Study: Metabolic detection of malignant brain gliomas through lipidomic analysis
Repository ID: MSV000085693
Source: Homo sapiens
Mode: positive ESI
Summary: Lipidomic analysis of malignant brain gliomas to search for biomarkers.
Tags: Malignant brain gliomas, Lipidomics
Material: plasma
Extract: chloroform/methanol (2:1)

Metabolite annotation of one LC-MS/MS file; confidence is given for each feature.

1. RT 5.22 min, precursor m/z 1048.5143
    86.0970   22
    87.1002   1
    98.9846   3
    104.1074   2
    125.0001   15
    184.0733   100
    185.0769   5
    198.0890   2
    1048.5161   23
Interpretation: No annotation.

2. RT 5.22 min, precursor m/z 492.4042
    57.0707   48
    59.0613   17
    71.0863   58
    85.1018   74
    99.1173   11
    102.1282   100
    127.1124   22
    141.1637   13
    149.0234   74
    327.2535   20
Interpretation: Ion formula C30H54NO4+; adduct and structure open. Likely class: Benzene and substituted derivatives.
Peaks: 327.2535 = C19H35O4+; 149.0234 = C8H5O3+; 141.1637 = C10H21+; 127.1124 = C8H15O+; 99.1173 = C7H15+; 85.1018 = C6H13+; 71.0863 = C5H11+; 57.0707 = C4H9+

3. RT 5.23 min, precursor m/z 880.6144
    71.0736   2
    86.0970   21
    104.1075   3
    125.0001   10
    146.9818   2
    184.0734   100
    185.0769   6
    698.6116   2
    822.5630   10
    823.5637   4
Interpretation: Not annotated.

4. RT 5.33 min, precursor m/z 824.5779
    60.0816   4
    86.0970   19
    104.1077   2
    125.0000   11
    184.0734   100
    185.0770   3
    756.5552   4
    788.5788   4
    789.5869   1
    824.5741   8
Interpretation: Ion formula C44H84NNaO9P+; adduct and structure open. Likely class: Glycerophospholipids. This ion alone may not settle the call.
Peaks: 824.5741 = precursor; 86.0970 = C5H12N+

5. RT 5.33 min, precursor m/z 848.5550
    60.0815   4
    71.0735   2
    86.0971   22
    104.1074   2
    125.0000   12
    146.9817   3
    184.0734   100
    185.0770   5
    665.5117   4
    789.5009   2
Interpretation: No confident match or formula.

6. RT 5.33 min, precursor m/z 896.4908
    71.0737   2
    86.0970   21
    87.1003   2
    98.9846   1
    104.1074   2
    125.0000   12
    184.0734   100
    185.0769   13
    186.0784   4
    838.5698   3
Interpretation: Unassigned.

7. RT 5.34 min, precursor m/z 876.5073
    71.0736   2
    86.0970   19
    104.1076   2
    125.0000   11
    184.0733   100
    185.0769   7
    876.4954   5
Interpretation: Unknown.

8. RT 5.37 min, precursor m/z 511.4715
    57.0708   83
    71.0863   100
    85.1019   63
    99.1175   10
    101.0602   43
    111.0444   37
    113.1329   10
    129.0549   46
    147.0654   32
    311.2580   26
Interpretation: Ion formula C32H63O4+; adduct and structure open. Likely class: Fatty Acyls.
Peaks: 311.2580 = C19H35O3+; 147.0654 = C6H11O4+; 129.0549 = C6H9O3+; 113.1329 = C8H17+; 111.0444 = C6H7O2+; 101.0602 = C5H9O2+; 99.1175 = C7H15+; 85.1019 = C6H13+; 71.0863 = C5H11+; 57.0708 = C4H9+
